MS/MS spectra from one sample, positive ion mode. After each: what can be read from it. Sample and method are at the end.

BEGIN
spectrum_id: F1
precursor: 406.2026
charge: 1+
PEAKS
94.0655 / 13 "C6H8N+";
119.0605 / 20 "C7H7N2+";
195.0916 / 20 "C13H11N2+";
212.1181 / 100 "C13H14N3+";
217.8118 / 3;
237.0872 / 3;
247.0968 / 3;
273.8250 / 3;
305.2515 / 3;
313.1436 / 7;
318.0554 / 3;
362.8246 / 3;
406.2023 / 77 "C26H24N5+ (precursor)"
END
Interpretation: The ion is C26H24N5+. Collision energy 30.

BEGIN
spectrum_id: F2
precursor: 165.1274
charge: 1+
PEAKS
55.0549 / 1 "C4H7+";
69.0342 / 4 "C4H5O+ (loss of C7H12)";
69.0706 / 6 "C5H9+ (loss of C6H8O)";
81.0704 / 13 "C6H9+ (loss of C5H8O)";
83.0495 / 2 "C5H7O+ (loss of C6H10)";
83.0862 / 1 "C6H11+ (loss of C5H6O)";
85.9692 / 1;
93.0703 / 1 "C7H9+ (loss of C4H8O)";
95.0860 / 4 "C7H11+ (loss of C4H6O)";
105.0701 / 7 "C8H9+ (loss of C3H8O)";
107.0857 / 1 "C8H11+ (loss of C3H6O)";
109.0651 / 18 "C7H9O+ (loss of C4H8)";
110.9307 / 1;
119.0856 / 4 "C9H11+ (loss of C2H6O)";
121.1012 / 9 "C9H13+ (loss of C2H4O)";
123.0805 / 1 "C8H11O+ (loss of C3H6)";
123.1168 / 3 "C9H15+ (loss of C2H2O)";
137.1327 / 1 "C10H17+ (loss of CO)";
145.1008 / 1;
147.1167 / 4 "C11H15+ (loss of H2O)";
150.8815 / 1;
165.1273 / 100 "C11H17O+ (precursor)"
END
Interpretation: The ion is C11H17O+. Collision energy 30.

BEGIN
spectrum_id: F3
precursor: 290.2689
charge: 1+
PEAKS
56.0503 / 5 "C3H6N+";
57.0706 / 3 "C4H9+";
58.0659 / 3 "C3H8N+";
60.0451 / 1;
71.0862 / 3 "C5H11+";
74.0608 / 6 "C3H8NO+";
85.1017 / 1;
86.0605 / 1;
88.0763 / 10 "C4H10NO+";
118.0866 / 4 "C5H12NO2+";
122.0815 / 5 "C4H12NO3+";
242.2478 / 37 "C15H32NO+ (loss of CH4O2)";
272.2582 / 2;
290.2689 / 100 "C16H36NO3+ (precursor)"
END
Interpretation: Ion C16H36NO3+, likely [M+H]+ of C16H35NO3; structure open. Collision energy 30.
Structure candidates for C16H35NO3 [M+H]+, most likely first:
N,N-bis(2-hydroxyethyl)dodecan-1-amine oxide, CCCCCCCCCCCC[N+]([O-])(CCO)CCO, p=49%
something else, p=51%

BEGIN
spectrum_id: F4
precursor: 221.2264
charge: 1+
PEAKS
55.0549 / 11 "C4H7+";
55.0717 / 3;
57.0706 / 5 "C4H9+";
67.0549 / 57 "C5H7+";
69.0705 / 16 "C5H9+";
70.8808 / 4;
77.0499 / 4;
81.0705 / 70 "C6H9+";
83.0861 / 16 "C6H11+";
89.1142 / 3;
90.9772 / 10;
95.0860 / 100 "C7H11+";
97.1014 / 7 "C7H13+";
103.8714 / 3;
109.1015 / 46 "C8H13+";
123.1168 / 15 "C9H15+ (loss of C7H14)";
137.1324 / 4;
185.1335 / 4;
208.7822 / 4;
221.2261 / 6 "C16H29+ (precursor)"
END
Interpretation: The ion is C16H29+. Collision energy 30.

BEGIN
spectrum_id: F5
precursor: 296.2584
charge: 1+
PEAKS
57.0706 / 37 "C4H9+";
58.0658 / 100 "C3H8N+";
67.0548 / 7 "C5H7+";
71.0861 / 15 "C5H11+";
73.9398 / 4;
81.0703 / 5 "C6H9+";
85.1017 / 8 "C6H13+";
93.0704 / 4;
95.0858 / 7 "C7H11+";
109.1015 / 13 "C8H13+";
127.1119 / 18 "C8H15O+";
135.1170 / 9 "C10H15+";
189.1187 / 4;
251.0552 / 4;
261.2218 / 5 "C18H29O+ (loss of H2O + NH3)";
279.2317 / 30;
296.2580 / 12 "C18H34NO2+ (precursor)"
END
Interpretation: The ion is C18H34NO2+. Collision energy 30.

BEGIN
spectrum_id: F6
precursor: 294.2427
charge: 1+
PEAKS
57.0706 / 52 "C4H9+";
67.0549 / 12 "C5H7+";
69.0706 / 10 "C5H9+";
81.0704 / 12 "C6H9+";
83.0861 / 18 "C6H11+";
91.0547 / 9 "C7H7+";
93.0703 / 11 "C7H9+";
95.0497 / 16 "C6H7O+";
95.0860 / 10 "C7H11+";
109.0651 / 8 "C7H9O+";
109.1015 / 10 "C8H13+";
127.1118 / 24 "C8H15O+";
133.1013 / 20 "C10H13+";
151.1118 / 17 "C10H15O+";
156.1020 / 12 "C8H14NO2+";
167.1430 / 7 "C11H19O+";
168.1382 / 17 "C10H18NO+";
179.1429 / 100 "C12H19O+";
231.2103 / 12;
259.2055 / 10 "C18H27O+ (loss of H2O + NH3)";
277.2161 / 94;
294.2428 / 34 "C18H32NO2+ (precursor)"
END
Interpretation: The ion is C18H32NO2+. Collision energy 30.

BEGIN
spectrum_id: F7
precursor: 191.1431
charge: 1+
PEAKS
56.9036 / 1;
62.9456 / 1;
68.0462 / 1;
69.0340 / 1 "C4H5O+";
86.8966 / 1;
93.0702 / 1 "C7H9+ (loss of C6H10O)";
95.0860 / 5 "C7H11+ (loss of C6H8O)";
97.0653 / 14 "C6H9O+ (loss of C7H10)";
107.0858 / 3 "C8H11+ (loss of C5H8O)";
119.0857 / 1 "C9H11+ (loss of C4H8O)";
121.0649 / 1 "C8H9O+ (loss of C5H10)";
121.1014 / 4 "C9H13+ (loss of C4H6O)";
131.0856 / 5 "C10H11+ (loss of C3H8O)";
132.0048 / 1;
133.1013 / 6 "C10H13+ (loss of C3H6O)";
135.0804 / 3 "C9H11O+ (loss of C4H8)";
145.1014 / 1 "C11H13+ (loss of C2H6O)";
147.0171 / 1;
147.1163 / 1 "C11H15+ (loss of C2H4O)";
173.1322 / 4 "C13H17+ (loss of H2O)";
191.1430 / 100 "C13H19O+ (precursor)"
END
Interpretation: The ion is C13H19O+. Collision energy 30.

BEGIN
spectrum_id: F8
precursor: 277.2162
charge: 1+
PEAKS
55.0186 / 18 "C3H3O+";
57.0705 / 11 "C4H9+";
67.0549 / 20 "C5H7+";
69.0705 / 44 "C5H9+";
81.0704 / 15 "C6H9+";
83.0863 / 16 "C6H11+";
97.0650 / 14 "C6H9O+";
105.0703 / 11 "C8H9+";
107.0859 / 10 "C8H11+";
119.0859 / 14 "C9H11+";
123.0807 / 56 "C8H11O+";
151.0755 / 28 "C9H11O2+";
153.1273 / 46 "C10H17O+";
161.0961 / 13 "C11H13O+";
179.1057 / 15;
184.9461 / 10;
185.1323 / 11;
193.1588 / 13 "C13H21O+ (loss of C5H8O)";
222.2061 / 11;
241.1956 / 18 "C18H25+ (loss of 2 H2O)";
259.2057 / 22 "C18H27O+ (loss of H2O)";
277.2159 / 100 "C18H29O2+ (precursor)"
END
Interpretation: The ion is C18H29O2+. Collision energy 30.

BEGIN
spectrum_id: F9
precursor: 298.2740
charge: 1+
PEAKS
55.0549 / 32 "C4H7+";
57.0706 / 64 "C4H9+";
67.0549 / 34 "C5H7+";
69.0705 / 72 "C5H9+";
71.0862 / 50 "C5H11+";
81.0705 / 89 "C6H9+";
83.0861 / 90 "C6H11+";
95.0861 / 89 "C7H11+";
97.1015 / 58 "C7H13+";
109.1015 / 46 "C8H13+";
111.1172 / 23 "C8H15+";
123.1169 / 26 "C9H15+";
133.1011 / 25 "C10H13+";
141.1273 / 18 "C9H17O+";
147.1167 / 20 "C11H15+";
155.1431 / 23 "C10H19O+";
161.1326 / 18 "C12H17+";
245.2260 / 52;
263.2369 / 82 "C18H31O+ (loss of H2O + NH3)";
280.2633 / 31;
281.2469 / 32;
298.2736 / 100 "C18H36NO2+ (precursor)"
END
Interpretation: The ion is C18H36NO2+. Collision energy 30.

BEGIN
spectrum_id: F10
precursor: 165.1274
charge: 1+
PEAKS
58.0035 / 3;
67.0548 / 7 "C5H7+ (loss of C6H10O)";
69.0705 / 3;
71.0498 / 45 "C4H7O+ (loss of C7H10)";
75.9504 / 3;
81.0704 / 9 "C6H9+ (loss of C5H8O)";
85.0653 / 7 "C5H9O+ (loss of C6H8)";
93.0704 / 9 "C7H9+ (loss of C4H8O)";
95.0496 / 32 "C6H7O+ (loss of C5H10)";
95.0860 / 31 "C7H11+ (loss of C4H6O)";
105.0701 / 21 "C8H9+ (loss of C3H8O)";
107.0858 / 72 "C8H11+ (loss of C3H6O)";
109.0651 / 10 "C7H9O+ (loss of C4H8)";
109.1014 / 3 "C8H13+ (loss of C3H4O)";
119.0856 / 9 "C9H11+ (loss of C2H6O)";
121.1013 / 11 "C9H13+ (loss of C2H4O)";
123.0806 / 6 "C8H11O+ (loss of C3H6)";
123.1168 / 11 "C9H15+ (loss of C2H2O)";
137.8439 / 3;
147.1168 / 30 "C11H15+ (loss of H2O)";
154.1020 / 3;
165.1274 / 100 "C11H17O+ (precursor)"
END
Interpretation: The ion is C11H17O+. Collision energy 30.

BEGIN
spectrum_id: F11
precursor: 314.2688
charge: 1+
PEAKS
57.0706 / 19 "C4H9+";
67.0549 / 35 "C5H7+";
69.0705 / 27 "C5H9+";
71.0861 / 25 "C5H11+";
81.0705 / 50 "C6H9+";
93.0704 / 22 "C7H9+";
95.0858 / 36 "C7H11+";
109.1015 / 37 "C8H13+";
121.1014 / 22 "C9H13+";
123.1168 / 27 "C9H15+";
127.1123 / 18 "C8H15O+";
141.1275 / 23 "C9H17O+";
186.1490 / 23 "C10H20NO2+";
218.8685 / 28;
236.8785 / 19;
238.0500 / 20;
261.2216 / 32 "C18H29O+ (loss of 2 H2O + NH3)";
276.8741 / 34;
278.2472 / 44;
279.2318 / 100 "C18H31O2+ (loss of H2O + NH3)";
296.2585 / 84 "C18H34NO2+ (loss of H2O)";
308.8990 / 23
END
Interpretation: The ion is C18H36NO3+. Collision energy 30.

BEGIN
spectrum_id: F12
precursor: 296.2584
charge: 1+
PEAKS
57.0706 / 27 "C4H9+";
67.0549 / 39 "C5H7+";
81.0704 / 55 "C6H9+";
95.0860 / 35 "C7H11+";
97.0652 / 12 "C6H9O+";
97.1016 / 16 "C7H13+";
107.0856 / 17 "C8H11+";
109.1016 / 20 "C8H13+";
121.1013 / 32 "C9H13+";
123.1169 / 17 "C9H15+";
127.1117 / 23 "C8H15O+";
153.1272 / 33 "C10H17O+";
183.8583 / 16;
233.2269 / 18 "C17H29+ (loss of CH5NO2)";
243.2111 / 18 "C18H27+ (loss of 2 H2O + NH3)";
261.2211 / 39;
278.2486 / 14 "C18H32NO+ (loss of H2O)";
279.2318 / 100 "C18H31O2+ (loss of NH3)";
296.2588 / 74 "C18H34NO2+ (precursor)"
END
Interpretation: The ion is C18H34NO2+. Possibly an in-source product of F11. Collision energy 30.

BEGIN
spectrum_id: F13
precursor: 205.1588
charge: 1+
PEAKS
52.9654 / 1;
95.0612 / 1;
95.0860 / 4 "C7H11+";
97.0653 / 2 "C6H9O+";
107.0858 / 4 "C8H11+ (loss of C6H10O)";
111.0807 / 7 "C7H11O+ (loss of C7H10)";
119.0856 / 3 "C9H11+ (loss of C5H10O)";
121.1015 / 3 "C9H13+ (loss of C5H8O)";
128.9509 / 3;
131.9743 / 2;
135.0803 / 7 "C9H11O+ (loss of C5H10)";
145.1012 / 5 "C11H13+ (loss of C3H8O)";
146.9613 / 4;
147.1169 / 5 "C11H15+ (loss of C3H6O)";
149.0959 / 3 "C10H13O+ (loss of C4H8)";
161.1326 / 1 "C12H17+ (loss of C2H4O)";
162.1037 / 1 "C11H14O+•";
163.1110 / 1;
176.9717 / 4;
187.1475 / 2;
194.9823 / 5;
205.1587 / 100 "C14H21O+ (precursor)"
END
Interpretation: The ion is C14H21O+. Collision energy 30.

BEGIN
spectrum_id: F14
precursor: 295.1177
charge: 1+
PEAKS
85.0292 / 5 "C4H5O2+";
97.0290 / 11 "C5H5O2+";
99.0446 / 3;
105.0704 / 2;
107.0861 / 2;
127.0394 / 5 "C6H7O3+";
133.0650 / 100 "C9H9O+";
151.0756 / 5 "C9H11O2+";
221.1178 / 6 "C13H17O3+ (loss of C2H2O3)";
295.1173 / 4 "C15H19O6+ (precursor)"
END
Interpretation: The ion is C15H19O6+. Collision energy 30.

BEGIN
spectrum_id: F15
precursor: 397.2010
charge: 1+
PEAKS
69.0342 / 3;
119.0858 / 100 "C9H11+";
133.0649 / 2;
397.2015 / 10 "C24H29O5+ (precursor)"
END
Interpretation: The ion is C24H29O5+. Collision energy 30.

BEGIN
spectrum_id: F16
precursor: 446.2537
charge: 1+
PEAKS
69.0342 / 5 "C4H5O+";
107.0860 / 10 "C8H11+";
111.0443 / 2;
119.0858 / 100 "C9H11+";
129.0548 / 3;
135.0806 / 27 "C9H11O+";
281.1385 / 5 "C15H21O5+";
415.2115 / 22;
446.2530 / 2 "C25H36NO6+ (precursor)"
END
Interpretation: Ion C25H36NO6+, likely [M+NH4]+ of C25H32O6; structure open. Collision energy 30.
Structure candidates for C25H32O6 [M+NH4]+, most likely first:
Cc1ccc(C2OC(C(O)CO)C3OC(c4ccc(C)c(C)c4)OC(C)C3O2)cc1C, p=13%
Cc1ccc(C2OC3COC(c4ccc(C(C)C)cc4)OC3C(C(O)CO)O2)cc1C, p=9%
Cc1ccc(C2OCC3OC(c4ccc(C(C)C)cc4)OC(C(O)CO)C3O2)cc1C, p=5%
something else, p=73%

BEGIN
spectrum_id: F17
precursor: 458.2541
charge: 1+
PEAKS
69.0342 / 3;
107.0860 / 8 "C8H11+";
119.0858 / 100 "C9H11+";
129.0549 / 2;
135.0807 / 23 "C9H11O+";
281.1382 / 6;
415.2118 / 20 "C24H31O6+ (loss of C2H5N)"
END
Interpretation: Formula only (level 4): ion C26H36NO6+; adduct uncertain. Collision energy 30.

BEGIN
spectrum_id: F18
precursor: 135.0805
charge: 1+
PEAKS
79.0550 / 5 "C6H7+ (loss of C3H4O)";
91.0548 / 16 "C7H7+ (loss of C2H4O)";
105.0704 / 16 "C8H9+ (loss of CH2O)";
107.0860 / 100 "C8H11+ (loss of CO)";
109.0652 / 7 "C7H9O+ (loss of C2H2)";
119.0607 / 3;
135.0806 / 6 "C9H11O+ (precursor)"
END
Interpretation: The ion is C9H11O+. Likely class: Benzene and substituted derivatives. Collision energy 30.

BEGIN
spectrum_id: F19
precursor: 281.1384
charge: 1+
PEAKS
55.0549 / 2;
57.0342 / 14 "C3H5O+";
61.0291 / 12 "C2H5O2+";
69.0342 / 41 "C4H5O+";
71.0498 / 3;
73.0292 / 4;
81.0342 / 6 "C5H5O+";
83.0498 / 13 "C5H7O+";
85.0290 / 16 "C4H5O2+";
87.0445 / 2;
91.0395 / 10 "C3H7O3+";
99.0447 / 4;
105.0702 / 3;
107.0859 / 56 "C8H11+";
111.0444 / 10 "C6H7O2+";
119.0857 / 8 "C9H11+";
129.0548 / 9 "C6H9O3+";
135.0805 / 100 "C9H11O+";
147.0651 / 8 "C6H11O4+";
281.1383 / 3 "C15H21O5+ (precursor)"
END
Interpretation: The ion is C15H21O5+. Collision energy 30.
Structure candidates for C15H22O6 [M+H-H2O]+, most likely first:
Cc1ccc(C2OC(CO)C(O)C(C(O)CO)O2)cc1C, p=27%
Cc1ccc(C2OCC(O)C(C(O)C(O)CO)O2)cc1C, p=9%
Cc1ccc(C2OCC(O)C(C(O)C(O)CO)O2)c(C)c1, p=7%
something else, p=57%

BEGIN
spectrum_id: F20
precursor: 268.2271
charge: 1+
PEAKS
55.0186 / 24 "C3H3O+";
55.0550 / 22 "C4H7+";
67.0550 / 29 "C5H7+";
69.0705 / 12 "C5H9+";
79.0549 / 11 "C6H7+";
81.0706 / 28 "C6H9+";
83.0862 / 15 "C6H11+";
93.0705 / 16 "C7H9+";
95.0861 / 31 "C7H11+";
97.1017 / 20 "C7H13+";
107.0860 / 23 "C8H11+";
109.1016 / 21 "C8H13+";
121.1014 / 19 "C9H13+";
123.1170 / 11 "C9H15+";
125.0963 / 94 "C8H13O+";
135.0804 / 8 "C9H11O+";
135.1169 / 16 "C10H15+";
205.1956 / 17 "C15H25+ (loss of CH5NO2)";
215.1797 / 13 "C16H23+ (loss of 2 H2O + NH3)";
233.1899 / 26 "C16H25O+ (loss of H2O + NH3)";
251.2006 / 100 "C16H27O2+ (loss of NH3)";
268.2273 / 29 "C16H30NO2+ (precursor)"
END
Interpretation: The ion is C16H30NO2+. Collision energy 30.

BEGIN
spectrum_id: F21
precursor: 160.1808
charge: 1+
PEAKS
55.9351 / 2;
72.0814 / 100 "C4H10N+ (loss of C4H12N2)";
72.9377 / 4;
89.1078 / 3;
90.9481 / 3;
113.9639 / 4;
126.1278 / 14;
131.9743 / 13;
132.0891 / 2;
133.9899 / 3;
143.1543 / 2;
149.9847 / 9;
160.1809 / 9 "C8H22N3+ (precursor)"
END
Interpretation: The ion is C8H22N3+. Collision energy 30.

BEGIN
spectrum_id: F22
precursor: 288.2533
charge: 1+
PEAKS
57.0706 / 4 "C4H9+";
70.0658 / 10 "C4H8N+";
71.0862 / 3 "C5H11+";
85.1018 / 3 "C6H13+";
88.0762 / 57 "C4H10NO+";
106.0866 / 100 "C4H12NO2+";
132.9417 / 2;
227.2005 / 26 "C14H27O2+ (loss of C2H7NO)";
270.2418 / 2;
288.2528 / 26 "C16H34NO3+ (precursor)"
END
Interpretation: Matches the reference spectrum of Lauryl diethanolamide. Formula C16H33NO3, ion [M+H]+, structure CCCCCCCCCCCC(=O)N(CCO)CCO. Chain isomers are possible. Collision energy 30.

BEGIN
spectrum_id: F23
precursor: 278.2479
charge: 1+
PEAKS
67.0549 / 61 "C5H7+";
79.0548 / 14 "C6H7+";
81.0704 / 97 "C6H9+";
93.0703 / 29 "C7H9+";
95.0859 / 100 "C7H11+";
107.0858 / 23 "C8H11+";
109.1014 / 50 "C8H13+";
121.1013 / 22 "C9H13+";
123.1170 / 27 "C9H15+";
135.1170 / 22 "C10H15+";
137.1324 / 23 "C10H17+";
145.1010 / 14 "C11H13+";
147.1167 / 14 "C11H15+";
149.1324 / 27 "C11H17+";
161.1324 / 17 "C12H17+";
163.1481 / 22 "C12H19+";
173.1326 / 24;
177.1637 / 18 "C13H21+";
187.1481 / 16;
243.2106 / 59 "C18H27+ (loss of H2O + NH3)";
261.2210 / 84;
278.2472 / 60 "C18H32NO+ (precursor)"
END
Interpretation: The ion is C18H32NO+. Collision energy 30.

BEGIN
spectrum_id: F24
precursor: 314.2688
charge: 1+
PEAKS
57.0706 / 32 "C4H9+";
67.0549 / 16 "C5H7+";
69.0704 / 14 "C5H9+";
71.0863 / 40 "C5H11+";
79.0547 / 14 "C6H7+";
81.0704 / 32 "C6H9+";
83.0861 / 13 "C6H11+";
85.1017 / 10 "C6H13+";
93.0702 / 10 "C7H9+";
95.0860 / 45 "C7H11+";
107.0859 / 16 "C8H11+";
121.1013 / 19 "C9H13+";
125.0961 / 16 "C8H13O+";
139.1119 / 10 "C9H15O+";
141.1271 / 12 "C9H17O+";
155.1429 / 58 "C10H19O+";
218.8683 / 16;
251.2365 / 24;
261.2204 / 17;
279.2318 / 100 "C18H31O2+ (loss of H2O + NH3)";
296.2579 / 90;
308.8995 / 18
END
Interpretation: The ion is C18H36NO3+. Collision energy 30.

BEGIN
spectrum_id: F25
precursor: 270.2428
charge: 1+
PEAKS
55.0549 / 33 "C4H7+";
57.0706 / 100 "C4H9+";
67.0549 / 39 "C5H7+";
69.0705 / 76 "C5H9+";
81.0705 / 53 "C6H9+";
83.0860 / 72 "C6H11+";
85.1019 / 27 "C6H13+";
93.0703 / 23 "C7H9+";
95.0860 / 90 "C7H11+";
97.1016 / 57 "C7H13+";
109.1015 / 51 "C8H13+";
111.1172 / 27 "C8H15+";
113.0962 / 35 "C7H13O+";
121.1015 / 25 "C9H13+";
127.1118 / 68 "C8H15O+";
133.1014 / 39 "C10H13+";
147.1168 / 26 "C11H15+";
217.1946 / 77;
235.2050 / 60;
252.2322 / 22 "C16H30NO+ (loss of H2O)";
253.2164 / 33 "C16H29O2+ (loss of NH3)";
270.2421 / 54 "C16H32NO2+ (precursor)"
END
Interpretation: The ion is C16H32NO2+. Collision energy 30.
